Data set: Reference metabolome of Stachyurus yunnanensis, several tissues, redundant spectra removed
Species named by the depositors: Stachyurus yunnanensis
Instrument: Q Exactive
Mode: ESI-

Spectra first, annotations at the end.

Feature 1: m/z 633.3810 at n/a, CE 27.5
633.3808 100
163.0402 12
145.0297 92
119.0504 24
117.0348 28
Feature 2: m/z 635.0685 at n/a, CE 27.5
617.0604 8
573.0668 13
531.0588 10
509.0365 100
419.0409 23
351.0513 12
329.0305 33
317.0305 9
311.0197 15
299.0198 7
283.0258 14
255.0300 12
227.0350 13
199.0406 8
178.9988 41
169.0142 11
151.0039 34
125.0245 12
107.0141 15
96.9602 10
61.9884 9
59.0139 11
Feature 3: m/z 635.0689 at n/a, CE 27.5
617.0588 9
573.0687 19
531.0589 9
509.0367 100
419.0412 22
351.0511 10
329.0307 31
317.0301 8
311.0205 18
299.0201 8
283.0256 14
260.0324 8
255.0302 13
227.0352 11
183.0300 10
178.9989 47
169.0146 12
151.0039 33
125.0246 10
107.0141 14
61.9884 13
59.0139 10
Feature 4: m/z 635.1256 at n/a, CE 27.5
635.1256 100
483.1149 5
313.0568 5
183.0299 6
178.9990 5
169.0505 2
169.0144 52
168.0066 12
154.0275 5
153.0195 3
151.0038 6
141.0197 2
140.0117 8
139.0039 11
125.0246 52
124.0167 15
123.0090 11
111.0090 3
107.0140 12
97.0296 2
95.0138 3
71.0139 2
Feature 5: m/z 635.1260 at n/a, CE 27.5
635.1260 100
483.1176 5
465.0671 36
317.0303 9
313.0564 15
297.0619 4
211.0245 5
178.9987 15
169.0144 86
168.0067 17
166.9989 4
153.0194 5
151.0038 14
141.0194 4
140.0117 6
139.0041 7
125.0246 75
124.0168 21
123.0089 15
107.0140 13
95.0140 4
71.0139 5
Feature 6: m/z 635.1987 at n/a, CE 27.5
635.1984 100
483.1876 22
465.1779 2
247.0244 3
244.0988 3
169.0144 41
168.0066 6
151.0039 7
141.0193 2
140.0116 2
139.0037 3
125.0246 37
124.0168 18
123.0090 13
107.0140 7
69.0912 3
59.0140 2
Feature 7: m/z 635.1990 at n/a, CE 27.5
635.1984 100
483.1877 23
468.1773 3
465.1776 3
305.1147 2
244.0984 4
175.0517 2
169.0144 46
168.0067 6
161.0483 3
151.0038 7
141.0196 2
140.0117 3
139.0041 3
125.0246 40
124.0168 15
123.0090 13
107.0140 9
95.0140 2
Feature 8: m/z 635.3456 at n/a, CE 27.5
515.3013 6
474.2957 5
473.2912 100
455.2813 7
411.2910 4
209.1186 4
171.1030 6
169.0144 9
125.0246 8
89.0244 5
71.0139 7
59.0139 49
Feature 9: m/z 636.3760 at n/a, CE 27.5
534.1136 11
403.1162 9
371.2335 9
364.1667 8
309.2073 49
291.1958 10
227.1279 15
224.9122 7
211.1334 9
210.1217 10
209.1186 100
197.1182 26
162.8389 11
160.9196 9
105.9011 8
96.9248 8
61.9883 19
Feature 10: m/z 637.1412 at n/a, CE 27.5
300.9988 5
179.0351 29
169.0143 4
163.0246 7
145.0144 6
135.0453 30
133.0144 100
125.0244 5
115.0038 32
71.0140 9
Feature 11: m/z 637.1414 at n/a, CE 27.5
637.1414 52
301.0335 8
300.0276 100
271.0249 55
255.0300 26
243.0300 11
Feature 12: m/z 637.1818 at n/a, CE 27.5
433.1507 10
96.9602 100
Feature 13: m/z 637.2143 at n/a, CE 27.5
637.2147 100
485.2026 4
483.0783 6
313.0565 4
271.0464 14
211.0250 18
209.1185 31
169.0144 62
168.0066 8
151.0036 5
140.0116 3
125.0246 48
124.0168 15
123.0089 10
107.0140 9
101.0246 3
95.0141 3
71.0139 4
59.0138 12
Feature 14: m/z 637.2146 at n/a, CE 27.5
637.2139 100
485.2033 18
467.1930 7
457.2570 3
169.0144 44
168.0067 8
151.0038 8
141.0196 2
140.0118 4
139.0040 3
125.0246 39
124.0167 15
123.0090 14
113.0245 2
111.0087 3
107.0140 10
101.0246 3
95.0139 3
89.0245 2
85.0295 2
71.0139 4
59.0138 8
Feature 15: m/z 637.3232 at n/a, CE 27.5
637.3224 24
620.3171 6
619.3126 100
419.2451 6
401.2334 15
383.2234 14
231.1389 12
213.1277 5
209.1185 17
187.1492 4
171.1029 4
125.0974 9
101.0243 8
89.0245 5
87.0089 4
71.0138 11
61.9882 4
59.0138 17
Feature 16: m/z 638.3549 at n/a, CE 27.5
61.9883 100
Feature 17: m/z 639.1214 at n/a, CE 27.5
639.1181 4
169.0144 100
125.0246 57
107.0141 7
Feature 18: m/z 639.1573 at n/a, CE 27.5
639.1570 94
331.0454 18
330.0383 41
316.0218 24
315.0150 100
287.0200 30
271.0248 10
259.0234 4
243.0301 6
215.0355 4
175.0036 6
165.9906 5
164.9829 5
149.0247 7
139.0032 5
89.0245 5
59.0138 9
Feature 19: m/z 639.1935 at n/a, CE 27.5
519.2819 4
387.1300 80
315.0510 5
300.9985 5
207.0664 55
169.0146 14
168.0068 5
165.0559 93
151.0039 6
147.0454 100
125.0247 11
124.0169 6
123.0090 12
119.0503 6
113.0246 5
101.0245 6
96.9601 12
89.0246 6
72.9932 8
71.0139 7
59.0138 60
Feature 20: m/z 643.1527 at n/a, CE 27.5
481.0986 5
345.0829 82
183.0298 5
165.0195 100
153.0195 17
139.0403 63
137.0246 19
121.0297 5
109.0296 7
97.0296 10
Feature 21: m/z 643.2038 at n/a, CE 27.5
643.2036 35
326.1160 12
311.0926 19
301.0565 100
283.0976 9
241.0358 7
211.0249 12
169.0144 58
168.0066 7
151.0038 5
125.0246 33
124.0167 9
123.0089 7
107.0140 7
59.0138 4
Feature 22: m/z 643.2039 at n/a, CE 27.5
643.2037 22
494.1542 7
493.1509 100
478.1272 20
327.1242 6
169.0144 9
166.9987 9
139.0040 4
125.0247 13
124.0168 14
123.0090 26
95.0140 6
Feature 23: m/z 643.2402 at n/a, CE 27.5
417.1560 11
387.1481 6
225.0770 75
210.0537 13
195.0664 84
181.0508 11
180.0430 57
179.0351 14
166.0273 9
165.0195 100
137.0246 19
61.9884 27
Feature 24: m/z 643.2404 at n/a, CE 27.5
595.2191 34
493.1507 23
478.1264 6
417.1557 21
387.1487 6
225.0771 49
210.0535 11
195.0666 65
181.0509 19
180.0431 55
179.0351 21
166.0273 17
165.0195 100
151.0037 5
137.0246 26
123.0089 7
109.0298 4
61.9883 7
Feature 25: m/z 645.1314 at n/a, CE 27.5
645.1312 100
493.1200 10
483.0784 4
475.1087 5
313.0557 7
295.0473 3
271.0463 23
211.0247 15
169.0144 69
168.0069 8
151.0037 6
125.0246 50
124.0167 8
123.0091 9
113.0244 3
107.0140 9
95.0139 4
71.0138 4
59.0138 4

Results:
1 (633.3810): Ion C39H53O7-, likely [M-H]- of C39H54O7; structure open.
Peak formulas, by exact mass: 633.3808 precursor | 163.0402 C9H7O3- | 145.0297 C9H5O2- | 119.0504 C8H7O- | 117.0348 C8H5O-
Structure candidates for C39H54O7 [M-H]-, most likely first: 3-O-trans-p-coumaroyltormentic acid, CC1CCC2(C(=O)O)CCC3(C)C(=CCC4C5(C)CC(O)C(OC(=O)C=Cc6ccc(O)cc6)C(C)(C)C5CCC43C)C2C1(C)O: 0.18 | 3-O-Coumaroylarjunolic acid, CC1(C)CCC2(C(=O)O)CCC3(C)C(=CCC4C5(C)CC(O)C(OC(=O)C=Cc6ccc(O)cc6)C(C)(CO)C5CCC43C)C2C1: 0.04 | CC12C=C3CC(=O)C4C(C)(COC(=O)C=Cc5ccc(O)cc5)C(O)CCC4(C)C3CCC1C1(C)CCC(O)C(C)(CO)C1CC2: 0.03 | other: 0.75
2 (635.0685): Ion C30H19O16-, likely [M-H]- of C30H20O16; structure open.
Peak formulas, by exact mass: 617.0604 C30H17O15- loss of H2O | 573.0668 C29H17O13- loss of CH2O3 | 531.0588 C27H15O12- loss of C3H4O4 | 509.0365 C24H13O13- loss of C6H6O3 | 351.0513 C19H11O7- | 329.0305 C16H9O8- | 317.0305 C15H9O8- | 227.0350 C13H7O4- | 199.0406 C12H7O3- | 169.0142 C7H5O5- | 125.0245 C6H5O3- | 59.0139 C2H3O2-
Structure candidates for C30H20O16 [M-H]-, most likely first: O=C1c2c(O)cc(O)cc2OC(c2cc(O)c(O)c(O)c2-c2c(-c3oc4cc(O)cc(O)c4c(=O)c3O)cc(O)c(O)c2O)C1O (in silico): 0.16 | other: 0.84
3 (635.0689): Composition C30H19O16-; not identified further.
Peak formulas, by exact mass: 617.0588 C30H17O15- loss of H2O | 573.0687 C29H17O13- loss of CH2O3 | 531.0589 C27H15O12- loss of C3H4O4 | 509.0367 C24H13O13- loss of C6H6O3 | 351.0511 C19H11O7- | 329.0307 C16H9O8- | 317.0301 C15H9O8- | 227.0352 C13H7O4- | 183.0300 C8H7O5- | 169.0146 C7H5O5- | 125.0246 C6H5O3- | 59.0139 C2H3O2-
4 (635.1256): Ion C28H27O17-, likely [M-H]- of C28H28O17; structure open. Class: Organooxygen compounds.
Peak formulas, by exact mass: 635.1256 precursor | 483.1149 C21H23O13- loss of C7H4O4 | 313.0568 C13H13O9- | 183.0299 C8H7O5- | 169.0505 C8H9O4- | 169.0144 C7H5O5- | 168.0066 C7H4O5-• | 154.0275 C7H6O4-• | 153.0195 C7H5O4- | 141.0197 C6H5O4- | 140.0117 C6H4O4-• | 125.0246 C6H5O3- | 124.0167 C6H4O3-• | 111.0090 C5H3O3- | 97.0296 C5H5O2- | 95.0138 C5H3O2- | 71.0139 C3H3O2-
5 (635.1260): Ion C28H27O17-, likely [M-H]- of C28H28O17; structure open. Class: Organooxygen compounds.
Peak formulas, by exact mass: 635.1260 precursor | 465.0671 C20H17O13- loss of C8H10O4 | 317.0303 C15H9O8- | 313.0564 C13H13O9- | 297.0619 C13H13O8- | 211.0245 C9H7O6- | 169.0144 C7H5O5- | 168.0067 C7H4O5-• | 153.0194 C7H5O4- | 141.0194 C6H5O4- | 125.0246 C6H5O3- | 124.0168 C6H4O3-• | 95.0140 C5H3O2- | 71.0139 C3H3O2-
6 (635.1987): Ion C30H35O15-, likely [M-H]- of C30H36O15; structure open.
Peak formulas, by exact mass: 635.1984 precursor | 483.1876 C23H31O11- loss of C7H4O4 | 465.1779 C23H29O10- loss of C7H6O5 | 247.0244 C12H7O6- | 169.0144 C7H5O5- | 168.0066 C7H4O5-• | 141.0193 C6H5O4- | 125.0246 C6H5O3- | 124.0168 C6H4O3-• | 59.0140 C2H3O2-
Structure candidates for C30H36O15 [M-H]-, most likely first: CC(C)(O)C1CC=C(COC2OC(COC(=O)c3cc(O)c(O)c(O)c3)C(OC(=O)c3cc(O)c(O)c(O)c3)C(O)C2O)CC1: 0.11 | other: 0.89
7 (635.1990): Ion C30H35O15-, likely [M-H]- of C30H36O15; structure open.
Peak formulas, by exact mass: 635.1984 precursor | 483.1877 C23H31O11- loss of C7H4O4 | 465.1776 C23H29O10- loss of C7H6O5 | 169.0144 C7H5O5- | 168.0067 C7H4O5-• | 141.0196 C6H5O4- | 125.0246 C6H5O3- | 124.0168 C6H4O3-• | 95.0140 C5H3O2-
Structure candidates for C30H36O15 [M-H]-, most likely first: CC(C)(O)C1CC=C(COC2OC(COC(=O)c3cc(O)c(O)c(O)c3)C(OC(=O)c3cc(O)c(O)c(O)c3)C(O)C2O)CC1: 0.11 | other: 0.89
8 (635.3456): Ion formula probably C34H51O11-.
Peak formulas, by exact mass: 515.3013 C30H43O7- loss of C4H8O4 | 473.2912 C28H41O6- loss of C6H10O5 | 455.2813 C28H39O5- loss of C6H12O6 | 411.2910 C27H39O3- | 209.1186 C12H17O3- | 171.1030 C9H15O3- | 169.0144 C7H5O5- | 125.0246 C6H5O3- | 89.0244 C3H5O3- | 71.0139 C3H3O2- | 59.0139 C2H3O2-
9 (636.3760): Unknown.
10 (637.1412): Ion formula probably C28H29O17-.
Peak formulas, by exact mass: 179.0351 C9H7O4- | 169.0143 C7H5O5- | 163.0246 C5H7O6- | 145.0144 C5H5O5- | 135.0453 C8H7O2- | 133.0144 C4H5O5- | 125.0244 C6H5O3- | 115.0038 C4H3O4- | 71.0140 C3H3O2-
11 (637.1414): Ion C28H29O17-, likely [M-H]- of C28H30O17; structure open. Class: Flavonoids.
Peak formulas, by exact mass: 637.1414 precursor | 300.0276 C15H8O7-• | 243.0300 C13H7O5-
12 (637.1818): No confident match or formula.
13 (637.2143): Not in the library, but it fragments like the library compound (CCCCC(OC1OC(COC(=O)c2cc(O)c(O)c(O)c2)C(OC(=O)c2cc(O)c(O)c(O)c2)C(O)C1O)C(C)CC(=O)O) offset by -1.9793 = +CH2 -O. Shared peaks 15, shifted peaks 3. Likely C30H38O15, observed as [M-H]-. Treat the relationship as a lead only.
Peak formulas, by exact mass: 637.2147 precursor | 485.2026 C23H33O11- loss of C7H4O4 | 313.0565 C13H13O9- | 271.0464 C11H11O8- | 211.0250 C9H7O6- | 169.0144 C7H5O5- | 168.0066 C7H4O5-• | 125.0246 C6H5O3- | 124.0168 C6H4O3-• | 101.0246 C4H5O3- | 71.0139 C3H3O2-
14 (637.2146): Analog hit: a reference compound | CCCCC(OC1OC(COC(=O)c2cc(O)c(O)c(O)c2)C(OC(=O)c2cc(O)c(O)c(O)c2)C(O)C1O)C(C)CC(=O)O | [M-H]- | delta -1.9793 | +CH2 -O. (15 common, 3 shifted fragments) That gives C30H38O15 ([M-H]-). The scaffold is a hypothesis.
Peak formulas, by exact mass: 637.2139 precursor | 485.2033 C23H33O11- loss of C7H4O4 | 467.1930 C23H31O10- loss of C7H6O5 | 169.0144 C7H5O5- | 168.0067 C7H4O5-• | 125.0246 C6H5O3- | 113.0245 C5H5O3- | 101.0246 C4H5O3- | 95.0139 C5H3O2- | 89.0245 C3H5O3- | 59.0138 C2H3O2-
15 (637.3232): Ion formula probably C33H49O12-.
Peak formulas, by exact mass: 637.3224 precursor | 619.3126 C33H47O11- loss of H2O | 419.2451 C24H35O6- | 401.2334 C24H33O5- | 383.2234 C24H31O4- | 231.1389 C15H19O2- | 209.1185 C12H17O3- | 187.1492 C14H19- | 171.1029 C9H15O3- | 125.0974 C8H13O- | 101.0243 C4H5O3- | 89.0245 C3H5O3- | 87.0089 C3H3O3- | 71.0138 C3H3O2- | 59.0138 C2H3O2-
16 (638.3549): Unknown.
17 (639.1214): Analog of 3-hydroxy-4,5-bis[(3,4,5-trihydroxybenzoyl)oxy]cyclohexene-1-carboxylic acid (O=C(O)C1=CC(O)C(OC(=O)c2cc(O)c(O)c(O)c2)C(OC(=O)c2cc(O)c(O)c(O)c2)C1); mass difference +162.0528, +C6H10O5. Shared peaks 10, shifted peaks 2. Ion C27H27O18-, neutral C27H28O18.
Peak formulas, by exact mass: 639.1181 precursor | 169.0144 C7H5O5- | 125.0246 C6H5O3-
18 (639.1573): Ion C28H31O17-, likely [M-H]- of C28H32O17; structure open. Class: Flavonoids.
Peak formulas, by exact mass: 639.1570 precursor | 331.0454 C16H11O8- | 330.0383 C16H10O8-• | 316.0218 C15H8O8-• | 243.0301 C13H7O5- | 215.0355 C12H7O4- | 149.0247 C8H5O3- | 89.0245 C3H5O3- | 59.0138 C2H3O2-
19 (639.1935): Ion C29H35O16-, likely [M+HCOO]- of C28H34O14; structure open.
Peak formulas, by exact mass: 387.1300 C17H23O10- | 315.0510 C16H11O7- | 207.0664 C11H11O4- | 169.0146 C7H5O5- | 165.0559 C9H9O3- | 147.0454 C9H7O2- | 125.0247 C6H5O3- | 119.0503 C8H7O- | 113.0246 C5H5O3- | 101.0245 C4H5O3- | 89.0246 C3H5O3- | 72.9932 C2HO3- | 71.0139 C3H3O2- | 59.0138 C2H3O2-
20 (643.1527): Ion C27H31O18-, likely [M-H]- of C27H32O18; structure open.
Peak formulas, by exact mass: 481.0986 C21H21O13- loss of C6H10O5 | 345.0829 C14H17O10- | 183.0298 C8H7O5- | 165.0195 C8H5O4- | 153.0195 C7H5O4- | 139.0403 C7H7O3- | 137.0246 C7H5O3- | 121.0297 C7H5O2- | 109.0296 C6H5O2- | 97.0296 C5H5O2-
21 (643.2038): Ion C32H35O14-, likely [M-H]- of C32H36O14; structure open.
Peak formulas, by exact mass: 643.2036 precursor | 326.1160 C19H18O5-• | 311.0926 C18H15O5- | 301.0565 C12H13O9- | 283.0976 C17H15O4- | 241.0358 C10H9O7- | 211.0249 C9H7O6- | 169.0144 C7H5O5- | 125.0246 C6H5O3- | 59.0138 C2H3O2-
22 (643.2039): Ion C32H35O14-, likely [M-H]- of C32H36O14; structure open.
Peak formulas, by exact mass: 643.2037 precursor | 493.1509 C27H25O9- loss of C5H10O5 | 478.1272 C26H22O9-• | 327.1242 C19H19O5- | 169.0144 C7H5O5- | 125.0247 C6H5O3- | 124.0168 C6H4O3-• | 95.0140 C5H3O2-
23 (643.2402): Composition C33H39O13-; not identified further. Class: Furanoid lignans.
Peak formulas, by exact mass: 417.1560 C22H25O8- | 225.0770 C11H13O5- | 210.0537 C10H10O5-• | 195.0664 C10H11O4- | 181.0508 C9H9O4- | 180.0430 C9H8O4-• | 179.0351 C9H7O4- | 165.0195 C8H5O4- | 137.0246 C7H5O3-
24 (643.2404): Composition C33H39O13-; not identified further. Class: Furanoid lignans.
Peak formulas, by exact mass: 595.2191 C32H35O11- loss of CH4O2 | 493.1507 C27H25O9- loss of C6H14O4 | 417.1557 C22H25O8- | 225.0771 C11H13O5- | 210.0535 C10H10O5-• | 195.0666 C10H11O4- | 181.0509 C9H9O4- | 180.0431 C9H8O4-• | 179.0351 C9H7O4- | 166.0273 C8H6O4-• | 165.0195 C8H5O4- | 137.0246 C7H5O3- | 109.0298 C6H5O2-
25 (645.1314): Ion C26H29O19-, likely [M-H]- of C26H30O19; structure open. Class: Tannins.
Peak formulas, by exact mass: 645.1312 precursor | 493.1200 C19H25O15- loss of C7H4O4 | 483.0784 C20H19O14- loss of C6H10O5 | 475.1087 C19H23O14- loss of C7H6O5 | 313.0557 C13H13O9- | 295.0473 C13H11O8- | 271.0463 C11H11O8- | 211.0247 C9H7O6- | 169.0144 C7H5O5- | 168.0069 C7H4O5-• | 125.0246 C6H5O3- | 124.0167 C6H4O3-• | 113.0244 C5H5O3- | 95.0139 C5H3O2- | 71.0138 C3H3O2- | 59.0138 C2H3O2-
